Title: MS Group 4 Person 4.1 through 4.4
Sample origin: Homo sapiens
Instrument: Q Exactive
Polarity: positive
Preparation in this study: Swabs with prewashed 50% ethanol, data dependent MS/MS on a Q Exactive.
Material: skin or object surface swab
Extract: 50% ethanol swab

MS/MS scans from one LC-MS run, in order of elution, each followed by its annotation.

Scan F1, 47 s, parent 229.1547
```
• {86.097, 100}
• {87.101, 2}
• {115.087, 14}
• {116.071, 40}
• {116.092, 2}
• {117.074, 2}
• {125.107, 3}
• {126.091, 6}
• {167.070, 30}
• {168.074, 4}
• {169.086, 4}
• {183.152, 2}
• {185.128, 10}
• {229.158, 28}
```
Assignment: Likely formula C11H20N2O3 ([M+H]+, ion C11H21N2O3+). Class: Carboxylic acids and derivatives.
Peaks: m/z 86.097 C5H12N+ (loss of C6H9NO3); m/z 115.087 C5H11N2O+ (loss of C6H10O2); m/z 116.071 C5H10NO2+ (loss of C6H11NO); m/z 126.091 C7H12NO+ (loss of C4H9NO2); m/z 185.128 C9H17N2O2+ (loss of C2H4O)
Ranked candidates for C11H20N2O3 [M+H]+: 0.10 Leucylproline, CC(C)CC(N)C(=O)N1CCCC1C(=O)O; 0.03 H-Ile-Pro-OH, CCC(C)C(N)C(=O)N1CCCC1C(=O)O; 0.87 not listed

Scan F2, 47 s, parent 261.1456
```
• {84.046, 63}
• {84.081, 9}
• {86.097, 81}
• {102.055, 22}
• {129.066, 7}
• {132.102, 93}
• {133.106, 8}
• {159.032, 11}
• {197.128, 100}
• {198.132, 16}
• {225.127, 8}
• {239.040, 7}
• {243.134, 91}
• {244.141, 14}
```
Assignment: Likely formula C11H20N2O5 ([M+H]+, ion C11H21N2O5+). Class: Carboxylic acids and derivatives.
Peaks: m/z 84.081 C5H10N+ (loss of C6H11NO5); m/z 86.097 C5H12N+ (loss of C6H9NO5); m/z 102.055 C4H8NO2+ (loss of C7H13NO3); m/z 129.066 C5H9N2O2+ (loss of C6H12O3); m/z 132.102 C6H14NO2+ (loss of C5H7NO3); m/z 197.128 C10H17N2O2+ (loss of CH2O2 + H2O); m/z 243.134 C11H19N2O4+ (loss of H2O)
Ranked candidates for C11H20N2O5 [M+H]+: 0.43 glutamylisoleucine, CCC(C)C(NC(=O)C(N)CCC(=O)O)C(=O)O; 0.03 Glu-Leu, CC(C)CC(NC(=O)C(N)CCC(=O)O)C(=O)O; 0.03 gamma-Glu-Ile, CCC(C)C(NC(=O)CCC(N)C(=O)O)C(=O)O; 0.51 not listed

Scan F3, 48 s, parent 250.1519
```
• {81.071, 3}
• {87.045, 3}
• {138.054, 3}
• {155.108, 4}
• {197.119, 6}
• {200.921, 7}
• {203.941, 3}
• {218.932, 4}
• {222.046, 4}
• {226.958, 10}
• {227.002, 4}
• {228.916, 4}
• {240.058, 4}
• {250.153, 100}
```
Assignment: Not annotated.

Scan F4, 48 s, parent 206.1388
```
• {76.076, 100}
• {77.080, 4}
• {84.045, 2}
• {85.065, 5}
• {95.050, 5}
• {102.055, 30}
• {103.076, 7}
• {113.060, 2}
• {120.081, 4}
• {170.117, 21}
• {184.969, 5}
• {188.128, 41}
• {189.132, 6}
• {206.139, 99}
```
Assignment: Putatively Dexpanthenol (C9H19NO4, [M+H]+): CC(C)(CO)C(O)C(=O)NCCCO.
Peaks: m/z 76.076 C3H10NO+ (loss of C6H10O3); m/z 84.045 C4H6NO+ (loss of C5H14O3); m/z 85.065 C5H9O+ (loss of C4H11NO3); m/z 95.050 C6H7O+ (loss of C3H13NO3); m/z 102.055 C4H8NO2+ (piece *C(=O)NCCCO); m/z 103.076 C5H11O2+ (piece *C(O)C(C)(C)CO); m/z 113.060 C6H9O2+ (loss of C3H11NO2); m/z 170.117 C9H16NO2+ (loss of 2 H2O); m/z 188.128 C9H18NO3+ (loss of H2O); m/z 206.139 C9H20NO4+ (precursor)

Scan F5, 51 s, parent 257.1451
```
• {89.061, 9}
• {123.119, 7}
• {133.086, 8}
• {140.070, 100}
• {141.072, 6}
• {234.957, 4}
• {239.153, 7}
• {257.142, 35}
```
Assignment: Not annotated.

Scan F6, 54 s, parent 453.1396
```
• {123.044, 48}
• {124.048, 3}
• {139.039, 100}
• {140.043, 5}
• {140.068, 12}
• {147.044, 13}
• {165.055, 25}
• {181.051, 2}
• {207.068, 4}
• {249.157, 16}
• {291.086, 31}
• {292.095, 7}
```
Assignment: Likely formula C21H24O11 ([M+H]+, ion C21H25O11+). Class: Flavonoids.
Peaks: m/z 123.044 C7H7O2+; m/z 139.039 C7H7O3+; m/z 147.044 C9H7O2+; m/z 165.055 C9H9O3+; m/z 291.086 C15H15O6+ (loss of C6H10O5)
Ranked candidates for C21H24O11 [M+H]+: 0.50 Catechin 7-O-glucopyranoside, OCC1OC(Oc2cc(O)c3c(c2)OC(c2ccc(O)c(O)c2)C(O)C3)C(O)C(O)C1O; 0.17 Catechin-5-O-glucoside, OCC1OC(Oc2cc(O)cc3c2CC(O)C(c2ccc(O)c(O)c2)O3)C(O)C(O)C1O; 0.07 Catechin 4'-O-glucopyranoside, OCC1OC(Oc2ccc(C3Oc4cc(O)cc(O)c4CC3O)cc2O)C(O)C(O)C1O; 0.05 Catechin 3'-glucoside, OCC1OC(Oc2cc(C3Oc4cc(O)cc(O)c4CC3O)ccc2O)C(O)C(O)C1O; 0.21 not listed

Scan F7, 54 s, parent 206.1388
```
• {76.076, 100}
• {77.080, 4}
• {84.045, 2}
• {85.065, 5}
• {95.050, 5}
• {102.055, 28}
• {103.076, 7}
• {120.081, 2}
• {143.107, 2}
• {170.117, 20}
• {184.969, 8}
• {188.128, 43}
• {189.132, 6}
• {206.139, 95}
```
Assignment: Dexpanthenol, C9H19NO4, [M+H]+, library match (level 2). SMILES CC(C)(CO)C(O)C(=O)NCCCO A positional isomer or stereoisomer could give the same spectrum. Compound class: Lipids and lipid-like molecules > Fatty Acyls.
Peaks: m/z 76.076 C3H10NO+ (loss of C6H10O3); m/z 84.045 C4H6NO+ (loss of C5H14O3); m/z 85.065 C5H9O+ (loss of C4H11NO3); m/z 95.050 C6H7O+ (loss of C3H13NO3); m/z 102.055 C4H8NO2+ (piece *C(=O)NCCCO); m/z 103.076 C5H11O2+ (piece *C(O)C(C)(C)CO); m/z 170.117 C9H16NO2+ (loss of 2 H2O); m/z 188.128 C9H18NO3+ (loss of H2O); m/z 206.139 C9H20NO4+ (precursor)

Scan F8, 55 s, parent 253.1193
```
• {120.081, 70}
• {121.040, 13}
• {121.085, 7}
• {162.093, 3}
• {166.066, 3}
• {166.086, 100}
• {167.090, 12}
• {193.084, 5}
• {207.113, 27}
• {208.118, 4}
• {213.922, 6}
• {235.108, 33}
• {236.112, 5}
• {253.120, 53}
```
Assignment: Likely formula C12H16N2O4 ([M+H]+, ion C12H17N2O4+).
Peaks: m/z 120.081 C8H10N+ (loss of C4H7NO4); m/z 121.040 C6H5N2O+ (loss of C6H12O3); m/z 166.086 C9H12NO2+ (loss of C3H5NO2); m/z 207.113 C11H15N2O2+ (loss of CH2O2); m/z 235.108 C12H15N2O3+ (loss of H2O); m/z 253.120 C12H17N2O4+ (precursor)
